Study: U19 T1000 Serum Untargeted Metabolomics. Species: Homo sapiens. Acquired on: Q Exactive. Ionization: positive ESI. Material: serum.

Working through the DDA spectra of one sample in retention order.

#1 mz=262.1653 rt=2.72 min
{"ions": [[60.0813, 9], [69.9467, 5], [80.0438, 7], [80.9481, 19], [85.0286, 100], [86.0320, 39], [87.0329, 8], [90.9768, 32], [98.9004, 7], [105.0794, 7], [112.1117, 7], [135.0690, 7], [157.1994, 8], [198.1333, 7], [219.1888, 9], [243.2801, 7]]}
CAR 5:0;O, C12H23NO5, [M+H]+; acylcarnitine by its class-specific fragments.
Assigned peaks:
- m/z 60.0813 C3H10N+
- m/z 85.0286 C4H5O2+
- m/z 112.1117 C7H14N+

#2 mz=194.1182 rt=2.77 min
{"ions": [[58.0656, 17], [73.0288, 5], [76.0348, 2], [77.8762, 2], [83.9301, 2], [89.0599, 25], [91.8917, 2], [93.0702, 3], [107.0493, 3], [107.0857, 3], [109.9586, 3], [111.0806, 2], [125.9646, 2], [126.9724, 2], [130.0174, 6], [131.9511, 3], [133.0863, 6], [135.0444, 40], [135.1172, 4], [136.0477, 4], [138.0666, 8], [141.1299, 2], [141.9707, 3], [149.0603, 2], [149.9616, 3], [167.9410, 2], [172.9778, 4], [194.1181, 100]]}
Ion formula C11H16NO2+; adduct and structure open. (p = 0.99).
Possible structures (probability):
- 22% (3-carboxyphenyl)methyl-trimethylazanium, C[N+](C)(C)Cc1cccc(C(=O)O)c1 as [M]+
- 17% (4-carboxyphenyl)methyl-trimethylazanium, C[N+](C)(C)Cc1ccc(C(=O)O)cc1 as [M]+
- 11% 1,3-Benzodioxolylbutanamine, CCC(N)Cc1ccc2c(c1)OCO2 as [M+H]+
- 3% C[N+](C)(C)CC(=O)c1ccc(O)cc1 as [M]+ (in silico)
- 47% not listed
Assigned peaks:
- m/z 58.0656 C3H8N+
- m/z 73.0288 C3H5O2+
- m/z 93.0702 C7H9+
- m/z 107.0493 C7H7O+ (C4H9NO lost)
- m/z 107.0857 C8H11+ (C3H5NO2 lost)
- m/z 111.0806 C7H11O+ (C4H5NO lost)
- m/z 135.0444 C8H7O2+ (C3H9N lost)
- m/z 135.1172 C10H15+ (CHNO2 lost)
- m/z 149.0603 C9H9O2+ (C2H7N lost)
- m/z 194.1181 C11H16NO2+ precursor

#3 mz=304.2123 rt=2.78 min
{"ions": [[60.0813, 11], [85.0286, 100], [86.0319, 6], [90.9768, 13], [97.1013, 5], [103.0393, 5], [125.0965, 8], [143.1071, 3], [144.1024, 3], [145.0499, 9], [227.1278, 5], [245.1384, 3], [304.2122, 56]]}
Level 3: CAR 8:0;O | C15H29NO5 | [M+H]+.
Assigned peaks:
- m/z 60.0813 C3H10N+
- m/z 85.0286 C4H5O2+
- m/z 97.1013 C7H13+
- m/z 103.0393 C4H7O3+
- m/z 125.0965 C8H13O+
- m/z 145.0499 C6H9O4+
- m/z 227.1278 C12H19O4+ (C3H11NO lost)
- m/z 304.2122 C15H30NO5+ precursor
